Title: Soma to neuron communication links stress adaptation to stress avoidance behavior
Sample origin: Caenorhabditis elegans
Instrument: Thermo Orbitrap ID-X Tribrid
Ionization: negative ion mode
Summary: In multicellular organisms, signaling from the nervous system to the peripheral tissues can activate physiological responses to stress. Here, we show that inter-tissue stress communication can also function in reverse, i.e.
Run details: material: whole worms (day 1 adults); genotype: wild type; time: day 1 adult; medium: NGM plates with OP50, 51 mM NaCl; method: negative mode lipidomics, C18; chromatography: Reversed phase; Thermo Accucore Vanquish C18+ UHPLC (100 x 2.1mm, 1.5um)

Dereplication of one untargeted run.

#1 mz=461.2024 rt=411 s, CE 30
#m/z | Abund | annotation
59.0138 | 999 | C2H3O2-
113.0607 | 304 | C6H9O2-
97.0659 | 268 | C6H9O-
99.0449 | 183 | C5H7O2-
73.0289 | 141 | C3H5O2-
189.8325 | 141 | 
Annotation: Ion formula C21H33O11-; adduct and structure open. Estimated probability 0.99.

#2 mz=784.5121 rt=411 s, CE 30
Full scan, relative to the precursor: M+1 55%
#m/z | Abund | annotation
275.2014 | 999 | C18H27O2-
227.2014 | 389 | C14H27O2-
710.4802 | 153 | 
231.2126 | 68 | C17H27-
452.2754 | 61 | 
566.3824 | 47 | C28H57NO8P-
128.8967 | 47 | 
279.2323 | 45 | C18H31O2-
755.7023 | 43 | 
469.2260 | 42 | 
599.0603 | 41 | 
117.9923 | 38 | 
168.0444 | 38 | 
Annotation: Head-group and chain ions give phosphatidylcholine: PC 14:0_18:4, C40H72NO8P, [M+CH3COO]-.

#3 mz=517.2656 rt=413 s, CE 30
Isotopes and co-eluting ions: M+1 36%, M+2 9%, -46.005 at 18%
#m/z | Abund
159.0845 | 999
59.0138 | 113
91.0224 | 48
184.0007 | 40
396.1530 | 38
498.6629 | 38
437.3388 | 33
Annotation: Unassigned.

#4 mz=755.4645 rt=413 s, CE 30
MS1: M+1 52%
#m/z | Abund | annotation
303.2326 | 999 | C20H31O2-
301.2173 | 802 | C20H29O2-
257.2288 | 145 | 
259.2441 | 123 | 
110.9852 | 91 | CH4O4P-
293.2141 | 88 | 
167.0120 | 76 | C4H8O5P-
304.2379 | 74 | 
281.2479 | 61 | C18H33O2-
469.2321 | 56 | 
289.8118 | 55 | 
442.3692 | 52 | 
Annotation: Likely formula C44H69O8P ([M-H]-, ion C44H68O8P-). Estimated probability 0.99.
Ranked candidates for C44H69O8P [M-H]-: CCC=CCC=CCC=CCC=CCC=CCCCC(=O)OC(COC(=O)CCCC=CCC=CCC=CCC=CCCCCC)COP(=O)(O)OC (in silico) 0.15 | not listed 0.85

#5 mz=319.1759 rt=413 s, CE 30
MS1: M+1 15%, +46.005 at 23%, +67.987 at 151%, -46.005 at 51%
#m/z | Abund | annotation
59.0138 | 999 | C2H3O2-
73.9707 | 311 | 
164.0195 | 309 | 
87.0085 | 281 | C3H3O3-
Annotation: Ion formula C15H27O7-; adduct and structure open. Estimated probability 0.97.

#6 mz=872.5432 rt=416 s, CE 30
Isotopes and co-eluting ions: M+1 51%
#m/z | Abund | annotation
289.2174 | 999 | C19H29O2-
301.2173 | 958 | C20H29O2-
798.5062 | 269 | C46H73NO8P-
303.2328 | 214 | C20H31O2-
257.2272 | 166 | C19H29-
287.2008 | 147 | C19H27O2-
245.2269 | 87 | C18H29-
168.0428 | 83 | C4H11NO4P-
514.2936 | 72 | C26H45NO7P-
224.0704 | 66 | 
302.2218 | 59 | 
526.2977 | 54 | 
799.5121 | 49 | 
290.2215 | 48 | 
Annotation: [M+CH3COO]- of PC 19:4_20:5, C47H76NO8P (rule-based lipid annotation). Double-bond positions are not determined.

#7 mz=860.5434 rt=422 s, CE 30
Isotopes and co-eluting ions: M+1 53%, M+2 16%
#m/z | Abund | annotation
277.2173 | 999 | C18H29O2-
301.2173 | 862 | C20H29O2-
786.5079 | 257 | C45H73NO8P-
257.2274 | 164 | C19H29-
502.2941 | 79 | C25H45NO7P-
168.0430 | 67 | C4H11NO4P-
224.0693 | 52 | C7H15NO5P-
302.2205 | 47 | 
278.2205 | 45 | 
526.2944 | 40 | C27H45NO7P-
303.2332 | 34 | 
787.5116 | 33 | 
Annotation: Lipid: PC 18:3_20:5 (C46H76NO8P, [M+CH3COO]-).

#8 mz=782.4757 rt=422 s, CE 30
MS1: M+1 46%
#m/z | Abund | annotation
301.2172 | 999 | C20H29O2-
257.2273 | 224 | C19H29-
140.0114 | 87 | C2H7NO4P-
498.2632 | 71 | C25H41NO7P-
196.0377 | 59 | C5H11NO5P-
302.2204 | 58 | 
203.1806 | 44 | C15H23-
782.4736 | 41 | precursor
Annotation: Level 3: PE 20:5_20:5 | C45H70NO8P | [M-H]-.

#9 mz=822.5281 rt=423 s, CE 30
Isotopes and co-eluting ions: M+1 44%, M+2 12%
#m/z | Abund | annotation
301.2172 | 999 | C20H29O2-
239.2016 | 633 | C15H27O2-
748.4930 | 247 | C42H71NO8P-
257.2275 | 193 | C19H29-
464.2791 | 103 | C22H43NO7P-
168.0434 | 59 | C4H11NO4P-
302.2212 | 53 | 
224.0702 | 44 | C7H15NO5P-
203.1805 | 35 | 
240.2048 | 33 | 
446.2652 | 32 | 
749.5024 | 31 | 
Annotation: phosphatidylcholine; PC 15:1_20:5; C43H74NO8P; [M+CH3COO]-. Chain lengths come from the fragments; sn-positions and double-bond positions are open.

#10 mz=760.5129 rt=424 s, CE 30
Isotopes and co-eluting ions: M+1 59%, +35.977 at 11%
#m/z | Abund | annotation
293.2113 | 999 | C18H29O3-
279.2335 | 980 | C18H31O2-
253.2177 | 874 | C16H29O2-
225.1865 | 508 | C14H25O2-
269.2498 | 508 | 
199.1704 | 448 | C12H23O2-
686.4784 | 346 | C37H69NO8P-
311.2242 | 236 | 
506.9359 | 144 | 
148.1741 | 132 | 
313.8994 | 130 | 
175.2167 | 124 | 
Annotation: PC 30:2, C38H72NO8P, [M+CH3COO]-; phosphatidylcholine by its class-specific fragments.

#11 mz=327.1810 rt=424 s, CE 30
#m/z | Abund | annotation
59.0140 | 999 | C2H3O2-
87.0094 | 499 | C3H3O3-
325.6510 | 457 | 
297.2496 | 415 | 
Annotation: Ion formula C17H27O6-; adduct and structure open. Estimated probability 0.94.

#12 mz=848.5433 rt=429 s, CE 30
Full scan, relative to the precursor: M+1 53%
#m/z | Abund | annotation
265.2172 | 999 | C17H29O2-
301.2173 | 663 | C20H29O2-
279.2329 | 252 | C18H31O2-
774.5083 | 233 | C44H73NO8P-
257.2273 | 127 | C19H29-
287.2014 | 107 | C19H27O2-
168.0429 | 79 | C4H11NO4P-
490.2950 | 67 | C24H45NO7P-
266.2202 | 57 | 
224.0702 | 46 | C7H15NO5P-
302.2219 | 41 | 
775.5214 | 32 | 
526.2934 | 30 | 
Annotation: Fragments are those of a phosphatidylcholine. Mass fits PC 17:2_20:5, C45H76NO8P, as [M+CH3COO]-.

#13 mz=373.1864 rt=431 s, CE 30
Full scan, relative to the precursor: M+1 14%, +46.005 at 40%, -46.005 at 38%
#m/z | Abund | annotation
59.0139 | 999 | C2H3O2-
87.0085 | 286 | C3H3O3-
57.0346 | 259 | C3H5O-
143.0713 | 253 | C7H11O3-
110.0872 | 225 | 
51.9853 | 224 | 
55.9689 | 224 | 
138.1177 | 219 | 
155.8713 | 203 | 
113.0614 | 194 | C6H9O2-
Annotation: Ion formula C18H29O8-; adduct and structure open. Estimated probability 0.98.

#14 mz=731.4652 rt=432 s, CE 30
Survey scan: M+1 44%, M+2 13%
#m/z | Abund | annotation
279.2329 | 999 | C18H31O2-
301.2172 | 890 | C20H29O2-
257.2274 | 207 | C19H29-
110.9851 | 104 | CH4O4P-
447.2519 | 88 | C22H40O7P-
167.0114 | 78 | C4H8O5P-
280.2362 | 68 | 
302.2206 | 60 | 
731.4660 | 52 | precursor
203.1804 | 38 | 
Annotation: Likely formula C42H69O8P ([M-H]-, ion C42H68O8P-). Estimated probability 0.99.
Ranked candidates for C42H69O8P [M-H]-: CCC=CCC=CCC=CCC=CCC=CCCCC(=O)OC(COC(=O)CCCCCCCC=CCC=CCCCCC)COP(=O)(O)OC 0.46 | CCC=CCC=CCC=CCC=CCC=CCCCC(=O)OCC(COP(=O)(O)OC)OC(=O)CCCCCCCC=CCC=CCCCCC (in silico) 0.06 | not listed 0.48

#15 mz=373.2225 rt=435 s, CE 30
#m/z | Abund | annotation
59.0137 | 999 | C2H3O2-
87.0092 | 436 | C3H3O3-
57.0345 | 404 | C3H5O-
143.0721 | 277 | C7H11O3-
83.8654 | 236 | 
Annotation: Ion formula C19H33O7-; adduct and structure open. Estimated probability 0.96.

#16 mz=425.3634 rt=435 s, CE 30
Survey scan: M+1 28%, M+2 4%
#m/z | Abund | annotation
59.0138 | 999 | C2H3O2-
383.3530 | 724 | C24H47O3-
425.3637 | 554 | precursor
365.3424 | 154 | C24H45O2-
Annotation: Ion formula C26H49O4-; adduct and structure open. Likely class: Fatty Acyls. Estimated probability 1.00.

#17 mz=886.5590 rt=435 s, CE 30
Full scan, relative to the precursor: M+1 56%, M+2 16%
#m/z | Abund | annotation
303.2330 | 999 | C20H31O2-
301.2173 | 550 | C20H29O2-
812.5238 | 181 | C47H75NO8P-
257.2274 | 103 | C19H29-
304.2363 | 62 | 
168.0430 | 54 | C4H11NO4P-
528.3094 | 43 | C27H47NO7P-
526.2943 | 42 | C27H45NO7P-
224.0693 | 40 | 
302.2209 | 32 | 
813.5277 | 31 | 
Annotation: PC 20:4_20:5, C48H78NO8P, [M+CH3COO]-; phosphatidylcholine by its class-specific fragments.

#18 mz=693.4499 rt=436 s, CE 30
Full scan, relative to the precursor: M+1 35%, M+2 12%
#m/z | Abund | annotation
301.2175 | 999 | C20H29O2-
241.2174 | 817 | C15H29O2-
257.2289 | 222 | 
409.2357 | 112 | C19H38O7P-
693.4573 | 77 | precursor
112.0458 | 69 | 
Annotation: CCC=CCC=CCC=CCC=CCC=CCCCC(=O)OC(COC(=O)CCCCCCCCCCCCCC)COP(=O)(O)OC or a close isomer (C39H67O8P, [M-H]-). Estimated probability 1.00.
Ranked candidates for C39H67O8P [M-H]-: CCC=CCC=CCC=CCC=CCC=CCCCC(=O)OC(COC(=O)CCCCCCCCCCCCCC)COP(=O)(O)OC 0.17 | CCC=CCC=CCC=CCC=CCCCCC(=O)OC(COC(=O)CCCCCCCC=CCCCCCCC)COP(=O)(O)OC 0.06 | CCC=CCC=CCC=CCC=CCC=CCCCC(=O)OCC(COP(=O)(O)OC)OC(=O)CCCCCCCCCCCCCC (in silico) 0.04 | not listed 0.73

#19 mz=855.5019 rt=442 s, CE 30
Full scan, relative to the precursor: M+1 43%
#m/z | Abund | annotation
855.5036 | 999 | precursor
241.0122 | 418 | C6H10O8P-
255.2330 | 368 | C16H31O2-
301.2174 | 321 | C20H29O2-
553.2817 | 210 | 
391.2257 | 175 | C19H36O6P-
152.9966 | 144 | C3H6O5P-
223.0016 | 71 | C6H8O7P-
257.2281 | 64 | C19H29-
95.0569 | 63 | 
297.0373 | 55 | C9H14O9P-
152.9826 | 39 | 
446.8840 | 37 | 
146.0934 | 33 | 
Annotation: Fragments are those of a phosphatidylinositol. Mass fits PI 16:0_20:5, C45H77O13P, as [M-H]-. Double-bond positions are not determined.

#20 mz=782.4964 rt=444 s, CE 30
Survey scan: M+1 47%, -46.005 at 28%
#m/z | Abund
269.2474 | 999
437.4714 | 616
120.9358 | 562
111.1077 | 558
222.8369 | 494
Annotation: Unassigned.

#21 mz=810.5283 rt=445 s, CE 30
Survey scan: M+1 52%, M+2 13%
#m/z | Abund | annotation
301.2174 | 999 | C20H29O2-
227.2017 | 589 | C14H27O2-
736.4930 | 261 | C41H71NO8P-
257.2275 | 182 | C19H29-
452.2784 | 119 | C21H43NO7P-
302.2208 | 66 | 
168.0431 | 60 | C4H11NO4P-
224.0693 | 40 | C7H15NO5P-
737.4977 | 39 | 
203.1807 | 32 | 
Annotation: Lipid: PC 14:0_20:5 (C42H74NO8P, [M+CH3COO]-).

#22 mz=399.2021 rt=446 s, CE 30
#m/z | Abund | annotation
59.0139 | 999 | C2H3O2-
87.0087 | 327 | C3H3O3-
225.9196 | 262 | 
78.0459 | 261 | 
261.3043 | 255 | 
Annotation: Ion formula C20H31O8-; adduct and structure open. Estimated probability 0.90.

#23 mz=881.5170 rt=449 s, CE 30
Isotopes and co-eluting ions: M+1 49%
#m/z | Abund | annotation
881.5181 | 999 | precursor
281.2486 | 463 | C18H33O2-
241.0118 | 384 | C6H10O8P-
301.2173 | 313 | C20H29O2-
417.2410 | 174 | C21H38O6P-
579.2941 | 163 | C27H48O11P-
152.9957 | 129 | C3H6O5P-
223.0012 | 80 | C6H8O7P-
257.2274 | 66 | C19H29-
97.9474 | 56 | 
297.0382 | 56 | C9H14O9P-
597.3046 | 49 | C27H50O12P-
259.0223 | 37 | C6H12O9P-
599.2632 | 30 | C29H44O11P-
Annotation: Lipid: PI 18:1_20:5 (C47H79O13P, [M-H]-). Double-bond positions are not determined.

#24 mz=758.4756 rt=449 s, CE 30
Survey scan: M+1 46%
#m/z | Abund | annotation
301.2173 | 999 | C20H29O2-
277.2172 | 901 | C18H29O2-
257.2274 | 231 | C19H29-
309.2068 | 105 | C18H29O4-
140.0119 | 104 | C2H7NO4P-
302.2207 | 90 | 
291.1950 | 85 | 
474.2644 | 82 | 
196.0379 | 76 | C5H11NO5P-
203.1812 | 49 | C15H23-
466.3327 | 48 | C30H44NO3-
303.2333 | 45 | C20H31O2-
278.2227 | 43 | 
155.1083 | 41 | C9H15O2-
Annotation: phosphatidylethanolamine; PE 18:3_20:5; C43H70NO8P; [M-H]-. Chain lengths come from the fragments; sn-positions and double-bond positions are open.

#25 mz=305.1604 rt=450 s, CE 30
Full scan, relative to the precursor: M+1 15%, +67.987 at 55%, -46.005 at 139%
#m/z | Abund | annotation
59.0138 | 999 | C2H3O2-
113.0603 | 307 | C6H9O2-
190.0631 | 239 | C11H10O3-•
186.9279 | 192 | 
254.1684 | 189 | 
Annotation: Tentative composition C14H25O7-. Estimated probability 0.72.

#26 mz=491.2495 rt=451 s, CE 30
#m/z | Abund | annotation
59.0139 | 999 | C2H3O2-
87.0086 | 642 | C3H3O3-
161.9503 | 563 | 
283.1365 | 531 | 
267.0981 | 516 | 
Annotation: Ion formula C23H39O11-; adduct and structure open. This ion alone may not settle the call. Estimated probability 0.92.

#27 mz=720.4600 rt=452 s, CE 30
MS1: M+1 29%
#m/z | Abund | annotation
301.2169 | 999 | C20H29O2-
239.2016 | 816 | C15H27O2-
257.2273 | 234 | C19H29-
720.4615 | 171 | precursor
436.2482 | 112 | 
140.0125 | 76 | C2H7NO4P-
302.2220 | 71 | 
86.8999 | 53 | 
137.9268 | 51 | 
429.9812 | 49 | 
535.3713 | 48 | 
290.9715 | 46 | 
214.1908 | 45 | 
Annotation: Lipid: PE 15:1_20:5 (C40H68NO8P, [M-H]-).

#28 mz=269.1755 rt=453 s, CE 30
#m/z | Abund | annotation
269.1768 | 999 | precursor
73.0292 | 610 | C3H5O2-
60.9927 | 474 | CHO3-
170.8272 | 447 | 
72.9929 | 431 | C2HO3-
Annotation: Ion formula C15H25O4-; adduct and structure open. Estimated probability 0.97.

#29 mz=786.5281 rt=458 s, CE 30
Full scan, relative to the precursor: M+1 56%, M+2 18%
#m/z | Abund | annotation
277.2171 | 999 | C18H29O2-
227.2014 | 343 | C14H27O2-
712.4915 | 251 | C39H71NO8P-
265.2170 | 164 | C17H29O2-
279.2342 | 84 | 
253.2179 | 74 | C16H29O2-
251.2014 | 63 | C16H27O2-
168.0441 | 45 | 
278.2193 | 39 | 
239.2016 | 37 | 
452.2812 | 33 | 
Annotation: PC 14:0_18:3, C40H74NO8P, [M+CH3COO]-; phosphatidylcholine by its class-specific fragments. Chain lengths come from the fragments; sn-positions and double-bond positions are open.

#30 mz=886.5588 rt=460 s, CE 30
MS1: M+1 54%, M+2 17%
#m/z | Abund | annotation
303.2329 | 999 | C20H31O2-
301.2172 | 738 | C20H29O2-
812.5240 | 215 | C47H75NO8P-
257.2273 | 143 | C19H29-
259.2428 | 76 | C19H31-
168.0430 | 70 | C4H11NO4P-
304.2363 | 66 | 
224.0692 | 54 | C7H15NO5P-
526.2936 | 53 | C27H45NO7P-
528.3091 | 53 | C27H47NO7P-
302.2209 | 50 | 
813.5269 | 34 | 
Annotation: [M+CH3COO]- of PC 20:4_20:5, C48H78NO8P (rule-based lipid annotation).
